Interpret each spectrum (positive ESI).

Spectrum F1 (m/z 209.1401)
70.0644 Th, 45 "C4H8N+"
72.0800 Th, 114 "C4H10N+"
80.0485 Th, 108 "C5H6N+"
81.0689 Th, 63
84.0798 Th, 59
86.0954 Th, 50
94.0640 Th, 19
96.0432 Th, 44
99.0429 Th, 20
102.0903 Th, 22
105.0447 Th, 107 "C6H5N2+"
108.0444 Th, 360 "C6H6NO+"
110.0702 Th, 22
120.0809 Th, 55 "C8H10N+ (loss of C2H7N3O)"
122.0965 Th, 624 "C8H12N+ (loss of C2H5N3O)"
123.1168 Th, 64
126.0541 Th, 25
132.0799 Th, 17
139.1233 Th, 33
143.0938 Th, 18
145.0496 Th, 63
147.0917 Th, 261 "C9H11N2+ (loss of CH6N2O)"
149.1074 Th, 379 "C9H13N2+ (loss of CH4N2O)"
150.0914 Th, 549 "C9H12NO+ (loss of CH5N3)"
164.1183 Th, 214 "C9H14N3+ (loss of CH3NO)"
165.1028 Th, 49 "C9H13N2O+ (loss of CH4N2)"
167.1180 Th, 67 "C9H15N2O+ (loss of CH2N2)"
185.9277 Th, 30
191.1261 Th, 111
192.1132 Th, 850 "C10H14N3O+ (loss of NH3)"
202.1073 Th, 60
203.9385 Th, 109
209.1400 Th, 1000 "precursor"
Best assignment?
Composition C10H17N4O+; not identified further. Confidence 0.99. Elutes at 469 s.

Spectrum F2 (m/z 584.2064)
70.0655 Th, 144 "C4H8N+"
71.0608 Th, 44 "C3H7N2+"
72.0811 Th, 32
77.0058 Th, 51 "C2H5OS+"
84.0446 Th, 49 "C4H6NO+"
84.0810 Th, 50 "C5H10N+"
86.0965 Th, 65 "C5H12N+"
110.0715 Th, 32
118.0321 Th, 188 "C4H8NOS+"
129.1024 Th, 34
130.0324 Th, 72 "C5H8NOS+"
130.0499 Th, 55 "C5H8NO3+"
131.0453 Th, 85 "C4H7N2O3+"
142.0863 Th, 34
147.0588 Th, 543 "C5H11N2OS+"
149.0745 Th, 227 "C5H13N2OS+"
155.0816 Th, 37
177.0330 Th, 216
181.0462 Th, 82
181.0611 Th, 43 "C8H9N2O3+"
184.0968 Th, 33
185.0380 Th, 81
199.0714 Th, 44 "C8H11N2O4+"
205.0469 Th, 35
209.0053 Th, 41
231.0437 Th, 324
254.0626 Th, 35
288.0644 Th, 61
293.0981 Th, 40
308.0730 Th, 44
325.0998 Th, 1000
379.1103 Th, 41
436.1329 Th, 83 "C15H26N5O6S2+"
437.1531 Th, 98
454.1425 Th, 152 "C15H28N5O7S2+"
566.1961 Th, 59 "C21H36N5O9S2+ (loss of H2O)"
Which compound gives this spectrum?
Ion C21H38N5O10S2+, likely [M+H]+ of C21H37N5O10S2; structure open. Likely class: Carboxylic acids and derivatives. Confidence 0.90. Elutes at 475 s.
Structure candidates for C21H37N5O10S2 [M+H]+, most likely first: 0.20 CC(C)(CO)C(O)C(=O)NCCC(=O)NCCSSCC(NC(=O)CCC(N)C(=O)O)C(=O)NCC(=O)O (in silico); 0.80 not listed

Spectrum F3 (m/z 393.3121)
70.0655 Th, 282 "C4H8N+"
72.0811 Th, 162 "C4H10N+"
74.0603 Th, 26 "C3H8NO+"
81.0700 Th, 62 "C6H9+"
84.0446 Th, 78 "C4H6NO+"
84.0810 Th, 164 "C5H10N+"
86.0601 Th, 43 "C4H8NO+"
86.0965 Th, 594 "C5H12N+"
87.0998 Th, 16
110.0713 Th, 44
114.1032 Th, 22
120.0809 Th, 116 "C8H10N+"
122.0962 Th, 28 "C8H12N+"
123.1169 Th, 42 "C9H15+"
129.1020 Th, 59 "C6H13N2O+"
130.0500 Th, 16
136.0756 Th, 74 "C8H10NO+"
152.1441 Th, 22
166.0860 Th, 26 "C9H12NO2+"
201.1233 Th, 15
202.1073 Th, 30
242.1751 Th, 62 "C13H24NO3+"
260.2378 Th, 25 "C18H30N+"
265.1524 Th, 48
272.2023 Th, 15
288.2321 Th, 36 "C19H30NO+"
290.2116 Th, 88 "C18H28NO2+"
296.1214 Th, 26
308.2216 Th, 222 "C18H30NO3+ (loss of C5H11N)"
324.2529 Th, 119 "C19H34NO3+ (loss of C4H7N)"
348.2537 Th, 66 "C21H34NO3+ (loss of C2H7N)"
350.2690 Th, 579 "C21H36NO3+ (loss of C2H5N)"
358.2743 Th, 47 "C23H36NO2+ (loss of H2O + NH3)"
375.3005 Th, 56 "C23H39N2O2+ (loss of H2O)"
376.2855 Th, 42 "C23H38NO3+ (loss of NH3)"
393.3116 Th, 1000 "precursor"
Annotation?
Tentative composition C23H41N2O3+. Confidence 0.78. Elutes at 479 s.
Structure candidates for C23H37NO3 [M+NH4]+, most likely first: 0.28 N-Tetradecanoylphenylalanine, CCCCCCCCCCCCCC(=O)NC(Cc1ccccc1)C(=O)O; 0.72 not listed

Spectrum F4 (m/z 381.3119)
70.0654 Th, 49 "C4H8N+"
72.0811 Th, 632 "C4H10N+"
81.0700 Th, 32
84.0810 Th, 39
86.0965 Th, 46 "C5H12N+"
95.0854 Th, 24
120.0809 Th, 41 "C8H10N+"
138.1278 Th, 73 "C9H16N+"
190.1227 Th, 30
246.2220 Th, 21
274.2162 Th, 95
292.2268 Th, 141 "C18H30NO2+ (loss of C4H11NO)"
310.2371 Th, 1000 "C18H32NO3+ (loss of C4H9N)"
381.3118 Th, 597 "precursor"
Which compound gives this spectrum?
Composition C22H41N2O3+; not identified further. Confidence 0.99. Elutes at 481 s.

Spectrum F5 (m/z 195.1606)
70.0654 Th, 54 "C4H8N+"
72.0810 Th, 260 "C4H10N+"
81.0700 Th, 22
82.0654 Th, 64 "C5H8N+"
84.0808 Th, 60 "C5H10N+"
86.0965 Th, 158 "C5H12N+"
89.0597 Th, 30
93.0699 Th, 24
94.0652 Th, 143 "C6H8N+"
97.0761 Th, 96 "C5H9N2+ (loss of C5H10N2)"
108.0808 Th, 50 "C7H10N+ (loss of C3H9N3)"
110.0963 Th, 21
112.1121 Th, 35
114.1026 Th, 455 "C5H12N3+ (loss of C5H7N)"
119.0604 Th, 146
119.0858 Th, 20
125.1076 Th, 22
135.0440 Th, 31
136.0474 Th, 66
136.1121 Th, 915 "C9H14N+ (loss of CH5N3)"
138.0663 Th, 28
150.1283 Th, 27
153.1389 Th, 83 "C9H17N2+ (loss of CH2N2)"
161.1075 Th, 350
172.9530 Th, 54
175.1644 Th, 72
177.0553 Th, 37
178.1340 Th, 458 "C10H16N3+ (loss of NH3)"
184.9562 Th, 19
186.1566 Th, 24
190.9623 Th, 31
195.1608 Th, 1000 "precursor"
Best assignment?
Ion C10H19N4+, likely [M+H]+ of C10H18N4; structure open. Confidence 0.95. Elutes at 482 s.

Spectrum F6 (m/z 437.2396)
70.0655 Th, 112 "C4H8N+"
72.0811 Th, 1000 "C4H10N+"
81.0702 Th, 21
84.0444 Th, 26
84.0809 Th, 105 "C5H10N+"
86.0965 Th, 175 "C5H12N+"
91.0543 Th, 34
110.0714 Th, 26
112.1119 Th, 29
114.1027 Th, 64 "C5H12N3+"
118.0862 Th, 51 "C5H12NO2+"
119.0492 Th, 37
120.0811 Th, 37
123.1170 Th, 26
129.1023 Th, 208 "C6H13N2O+"
136.0758 Th, 466 "C8H10NO+"
145.0497 Th, 23
148.0759 Th, 66 "C9H10NO+"
157.0974 Th, 79 "C7H13N2O2+"
193.0975 Th, 67 "C10H13N2O2+"
202.1067 Th, 34
217.1549 Th, 205 "C10H21N2O3+"
221.0923 Th, 296 "C11H13N2O3+"
274.1763 Th, 26
275.1393 Th, 57 "C15H19N2O3+"
320.1599 Th, 124 "C16H22N3O4+"
437.2348 Th, 33 "precursor"
What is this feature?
Ion C21H33N4O6+, likely [M+H]+ of C21H32N4O6; structure open. Likely class: Polypeptides. Confidence 0.99. Elutes at 487 s.
Structure candidates for C21H32N4O6 [M+H]+, most likely first: 0.12 CC(C)C(NC(=O)C(NC(=O)CNC(=O)C(N)Cc1ccc(O)cc1)C(C)C)C(=O)O (in silico); 0.88 not listed

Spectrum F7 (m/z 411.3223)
70.0655 Th, 143 "C4H8N+"
72.0812 Th, 52 "C4H10N+"
79.0545 Th, 32
81.0700 Th, 71 "C6H9+"
83.0857 Th, 212 "C6H11+"
84.0809 Th, 311 "C5H10N+"
86.0965 Th, 1000 "C5H12N+"
88.0758 Th, 322 "C4H10NO+"
91.0543 Th, 22
93.0699 Th, 50 "C7H9+"
95.0856 Th, 94 "C7H11+"
98.0965 Th, 28
103.1231 Th, 27
109.1012 Th, 40 "C8H13+"
111.0805 Th, 82 "C7H11O+"
120.0807 Th, 33
122.0716 Th, 23
127.0991 Th, 28
140.1434 Th, 20
152.1436 Th, 53 "C10H18N+"
175.0970 Th, 52 "C8H15O4+"
178.1591 Th, 141 "C12H20N+"
194.1904 Th, 232 "C13H24N+"
196.1697 Th, 142 "C12H22NO+"
213.1960 Th, 33
220.1696 Th, 22
239.2116 Th, 40 "C14H27N2O+"
308.2215 Th, 51 "C18H30NO3+"
310.2368 Th, 20
326.2325 Th, 40 "C18H32NO4+ (loss of C5H11N)"
328.2486 Th, 54 "C18H34NO4+ (loss of C5H9N)"
332.2587 Th, 82 "C21H34NO2+ (loss of C2H9NO2)"
350.2693 Th, 466 "C21H36NO3+ (loss of C2H7NO)"
393.3116 Th, 329 "C23H41N2O3+ (loss of H2O)"
394.2964 Th, 37
411.3219 Th, 868 "precursor"
Best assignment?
Tentative composition C23H43N2O4+. Confidence 0.90. Elutes at 487 s.

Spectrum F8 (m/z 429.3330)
70.0655 Th, 60 "C4H8N+"
72.0810 Th, 31
83.0857 Th, 46 "C6H11+"
84.0809 Th, 214 "C5H10N+"
86.0965 Th, 1000 "C5H12N+"
98.0965 Th, 28
112.1120 Th, 20
196.1695 Th, 23
198.1853 Th, 103 "C12H24NO+"
256.1904 Th, 22
291.1957 Th, 21
326.2343 Th, 33
328.2487 Th, 22
411.3218 Th, 163 "C23H43N2O4+ (loss of H2O)"
412.3066 Th, 36
429.3327 Th, 357 "precursor"
Which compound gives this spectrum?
Tentative composition C23H45N2O5+. Confidence 0.89. Elutes at 489 s.

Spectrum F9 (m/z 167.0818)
84.0808 Th, 11
84.9598 Th, 104
86.0964 Th, 16
90.0627 Th, 16
93.0698 Th, 14
102.9703 Th, 46
108.0682 Th, 43
120.9808 Th, 46
121.0761 Th, 566 "C7H9N2+ (loss of CH2O2)"
122.0839 Th, 163 "C7H10N2+•"
123.0916 Th, 28 "C7H11N2+ (loss of CO2)"
125.0711 Th, 13
149.0710 Th, 296 "C8H9N2O+ (loss of H2O)"
167.0816 Th, 1000 "precursor"
What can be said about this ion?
Ion C8H11N2O2+, likely [M+H]+ of C8H10N2O2; structure open. Confidence 0.96. Elutes at 490 s.

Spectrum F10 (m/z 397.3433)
70.0655 Th, 63 "C4H8N+"
72.0811 Th, 76 "C4H10N+"
81.0701 Th, 25
84.0809 Th, 231 "C5H10N+"
86.0965 Th, 1000 "C5H12N+"
95.0856 Th, 28
98.0964 Th, 25
114.1027 Th, 28
120.0807 Th, 27
140.1436 Th, 30
142.1592 Th, 33
180.1384 Th, 22
182.1903 Th, 65 "C12H24N+"
198.1489 Th, 36
198.1856 Th, 31
200.1644 Th, 36
225.2327 Th, 114 "C14H29N2+"
226.1802 Th, 95 "C13H24NO2+"
254.2114 Th, 121 "C15H28NO2+"
256.2271 Th, 42 "C15H30NO2+"
270.2430 Th, 20
283.2376 Th, 91 "C16H31N2O2+"
294.2422 Th, 21
312.2525 Th, 173 "C18H34NO3+ (loss of C5H11N)"
339.3014 Th, 55 "C20H39N2O2+ (loss of C3H6O)"
379.3343 Th, 26
397.3427 Th, 918 "precursor"
Best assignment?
Tentative composition C23H45N2O3+. Confidence 0.87. Elutes at 492 s.

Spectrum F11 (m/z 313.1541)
70.0654 Th, 57 "C4H8N+"
72.0809 Th, 39
79.0544 Th, 20
81.0699 Th, 36
84.0446 Th, 24
84.0809 Th, 82 "C5H10N+"
86.0965 Th, 152 "C5H12N+"
93.0700 Th, 32
95.0603 Th, 66 "C5H7N2+"
95.0856 Th, 22
98.0965 Th, 21
103.0543 Th, 36
114.1027 Th, 31
120.0809 Th, 1000 "C8H10N+"
123.1169 Th, 47 "C9H15+"
136.0620 Th, 157
137.0459 Th, 107
145.0500 Th, 24
153.1026 Th, 24
166.0865 Th, 62 "C9H12NO2+"
180.1131 Th, 31
202.1074 Th, 45
231.1857 Th, 26
253.1911 Th, 71
254.1748 Th, 92
282.1949 Th, 45
295.6761 Th, 26
Which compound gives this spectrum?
Ion C18H21N2O3+, likely [M+H]+ of C18H20N2O3; structure open. Likely class: Carboxylic acids and derivatives. Confidence 0.98. Elutes at 493 s.
Structure candidates for C18H20N2O3 [M+H]+, most likely first: 0.36 Phe-Phe, NC(Cc1ccccc1)C(=O)NC(Cc1ccccc1)C(=O)O; 0.64 not listed

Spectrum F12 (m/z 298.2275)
70.0655 Th, 12
72.0811 Th, 10
84.0809 Th, 110 "C5H10N+"
86.0965 Th, 313 "C5H12N+"
114.1026 Th, 10
130.0651 Th, 31 "C9H8N+"
132.0812 Th, 10
136.0619 Th, 67
142.0653 Th, 82 "C10H8N+"
144.0809 Th, 31 "C10H10N+"
157.0762 Th, 190 "C10H9N2+"
159.0921 Th, 38 "C10H11N2+"
160.0758 Th, 98
186.1277 Th, 37 "C13H16N+"
198.1279 Th, 455 "C14H16N+"
213.1388 Th, 320 "C14H17N2+ (loss of C5H11N)"
225.1388 Th, 160 "C15H17N2+ (loss of C4H11N)"
226.1472 Th, 26
276.2300 Th, 12
281.2009 Th, 183 "C19H25N2+ (loss of NH3)"
298.2273 Th, 1000 "precursor"
What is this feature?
Ion C19H28N3+, likely [M+H]+ of C19H27N3; structure open. Confidence 0.77. Elutes at 493 s.
Structure candidates for C19H27N3 [M+H]+, most likely first: 0.14 NCCCCCNc1c2c(nc3ccccc13)CCCCC2 (in silico); 0.86 not listed

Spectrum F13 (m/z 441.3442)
70.0654 Th, 54 "C4H8N+"
72.0811 Th, 303 "C4H10N+"
83.0857 Th, 52 "C6H11+"
84.0809 Th, 29
86.0965 Th, 31
97.0761 Th, 129 "C5H9N2+"
98.0964 Th, 26
111.0805 Th, 17
114.1026 Th, 835 "C5H12N3+"
139.1117 Th, 23
175.0966 Th, 20
184.1696 Th, 467 "C11H22NO+"
210.1853 Th, 66 "C13H24NO+"
252.2070 Th, 19
293.2107 Th, 31
364.2849 Th, 20
382.2956 Th, 101 "C22H40NO4+ (loss of CH5N3)"
423.3331 Th, 60 "C23H43N4O3+ (loss of H2O)"
424.3170 Th, 43 "C23H42N3O4+ (loss of NH3)"
441.3437 Th, 1000 "precursor"
Best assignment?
Ion C23H45N4O4+, likely [M+H]+ of C23H44N4O4; structure open. Confidence 0.82. Elutes at 496 s.

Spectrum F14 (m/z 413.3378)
70.0654 Th, 30
83.0857 Th, 64 "C6H11+"
84.0809 Th, 170 "C5H10N+"
86.0965 Th, 1000 "C5H12N+"
95.0491 Th, 21
103.1231 Th, 25
111.0807 Th, 21
112.1120 Th, 24
120.0809 Th, 33
139.1117 Th, 26
175.0966 Th, 27
198.1853 Th, 198 "C12H24NO+"
209.1176 Th, 20
215.2121 Th, 31
224.2013 Th, 21
238.1802 Th, 24
256.1908 Th, 135 "C14H26NO3+"
273.2167 Th, 21
293.2110 Th, 58
310.2376 Th, 37
395.3271 Th, 333 "C23H43N2O3+ (loss of H2O)"
396.3115 Th, 66 "C23H42NO4+ (loss of NH3)"
413.3378 Th, 574 "precursor"
What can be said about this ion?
Ion C23H45N2O4+, likely [M+H]+ of C23H44N2O4; structure open. Confidence 0.78. Elutes at 497 s.

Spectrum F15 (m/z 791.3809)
70.0654 Th, 504 "C4H8N+"
71.0689 Th, 21
72.0811 Th, 142 "C4H10N+"
84.0443 Th, 86 "C4H6NO+"
84.0809 Th, 206 "C5H10N+"
86.0602 Th, 57 "C4H8NO+"
86.0965 Th, 318 "C5H12N+"
87.0553 Th, 15
102.0549 Th, 23 "C4H8NO2+"
108.0418 Th, 23 "C4H7NNaO+"
110.0713 Th, 78 "C5H8N3+"
115.0865 Th, 23 "C5H11N2O+"
120.0809 Th, 121 "C8H10N+"
127.0869 Th, 29 "C6H11N2O+"
129.1022 Th, 117 "C6H13N2O+"
131.0816 Th, 17
135.0420 Th, 25
136.0368 Th, 24 "C5H7NNaO2+"
136.0757 Th, 93 "C8H10NO+"
141.1022 Th, 51 "C7H13N2O+"
155.0815 Th, 29 "C7H11N2O2+"
157.0975 Th, 16
169.0973 Th, 50 "C8H13N2O2+"
169.1340 Th, 21 "C9H17N2O+"
235.1058 Th, 21 "C10H16N2NaO3+"
264.0847 Th, 44
265.1157 Th, 18
276.0948 Th, 20
290.0980 Th, 29 "C10H16N3O7+"
307.1257 Th, 16
309.1414 Th, 18
325.1371 Th, 47
437.1908 Th, 92
618.2819 Th, 19
661.3146 Th, 25
791.3793 Th, 1000 "precursor"
Annotation?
Ion C35H56N6NaO13+, likely [M+Na]+ of C35H56N6O13; structure open. Likely class: Carboxylic acids and derivatives. This ion alone may not settle the call. Confidence 0.91. Elutes at 497 s.

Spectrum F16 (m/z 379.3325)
70.0655 Th, 56 "C4H8N+"
72.0811 Th, 70 "C4H10N+"
79.0545 Th, 18
81.0701 Th, 72 "C6H9+"
84.0444 Th, 15
84.0809 Th, 226 "C5H10N+"
86.0966 Th, 667 "C5H12N+"
95.0858 Th, 32 "C7H11+"
99.0441 Th, 19
102.0913 Th, 25
112.1119 Th, 15
114.1027 Th, 31
120.0655 Th, 17
120.0809 Th, 28 "C8H10N+"
123.1168 Th, 68 "C9H15+"
137.0457 Th, 25
143.0944 Th, 26
145.0495 Th, 39
147.0438 Th, 15
184.1329 Th, 20
193.1384 Th, 16
202.1073 Th, 62
233.0272 Th, 24
233.1414 Th, 59
250.1538 Th, 15
261.1364 Th, 48
276.2325 Th, 17
292.2267 Th, 21
294.2423 Th, 361 "C18H32NO2+ (loss of C5H11N)"
296.2581 Th, 121 "C18H34NO2+ (loss of C5H9N)"
362.3065 Th, 27 "C23H40NO2+ (loss of NH3)"
379.3324 Th, 1000 "precursor"
Identity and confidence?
Composition C23H43N2O2+; not identified further. Confidence 0.97. Elutes at 497 s.

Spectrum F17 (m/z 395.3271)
70.0655 Th, 101 "C4H8N+"
71.0858 Th, 34 "C5H11+"
72.0811 Th, 444 "C4H10N+"
79.0544 Th, 30 "C6H7+"
81.0701 Th, 113 "C6H9+"
83.0856 Th, 39 "C6H11+"
84.0809 Th, 362 "C5H10N+"
86.0965 Th, 702 "C5H12N+"
95.0856 Th, 44 "C7H11+"
98.0965 Th, 38 "C6H12N+"
99.0441 Th, 31 "C5H7O2+"
99.0804 Th, 34 "C6H11O+"
102.0917 Th, 36 "C5H12NO+"
103.1230 Th, 31 "C5H15N2+"
110.0713 Th, 144
114.1278 Th, 109 "C7H16N+"
123.0792 Th, 140
123.1169 Th, 96 "C9H15+"
124.0871 Th, 174
143.0942 Th, 54
145.0490 Th, 43
163.0390 Th, 112 "C9H7O3+"
168.1748 Th, 152 "C11H22N+"
185.0217 Th, 44
202.1075 Th, 90
203.0597 Th, 44
216.1224 Th, 40
223.2173 Th, 33 "C14H27N2+"
233.0269 Th, 294
292.2244 Th, 41
294.2427 Th, 33 "C18H32NO2+"
310.2370 Th, 112 "C18H32NO3+ (loss of C5H11N)"
312.2520 Th, 92
324.2531 Th, 99 "C19H34NO3+ (loss of C4H9N)"
378.3007 Th, 196 "C23H40NO3+ (loss of NH3)"
395.3271 Th, 1000 "precursor"
Identity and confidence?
Composition C23H43N2O3+; not identified further. Confidence 0.91. Elutes at 498 s.

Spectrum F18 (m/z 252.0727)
84.0808 Th, 27
86.0965 Th, 63
121.0510 Th, 31
135.0666 Th, 34 "C6H7N4+"
136.0619 Th, 392 "C5H6N5+"
137.0460 Th, 22
148.0619 Th, 104 "C6H6N5+"
160.0619 Th, 26
162.0776 Th, 824 "C7H8N5+ (loss of C2H2O4)"
188.0567 Th, 197 "C8H6N5O+ (loss of CH2O2 + H2O)"
192.0517 Th, 340 "C7H6N5O2+ (loss of C2H4O2)"
206.0673 Th, 169 "C8H8N5O2+ (loss of CH2O2)"
234.0623 Th, 141 "C9H8N5O3+ (loss of H2O)"
234.1669 Th, 24
252.0727 Th, 1000 "precursor"
Annotation?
Composition C9H10N5O4+; not identified further. Likely class: Carboxylic acids and derivatives. Confidence 1.00. Elutes at 500 s.

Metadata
Species: Ampelomyces
MS platform: Q Exactive
Study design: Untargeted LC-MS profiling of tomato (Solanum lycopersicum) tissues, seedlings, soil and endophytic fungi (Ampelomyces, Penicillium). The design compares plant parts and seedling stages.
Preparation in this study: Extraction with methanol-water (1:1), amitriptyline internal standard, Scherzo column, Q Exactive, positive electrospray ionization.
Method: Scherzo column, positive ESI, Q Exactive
Time: 24 h
Material: fungal Mycelia
Extract: methanol-water (1:1)
Study: Tomato Endophyte Positive Mode
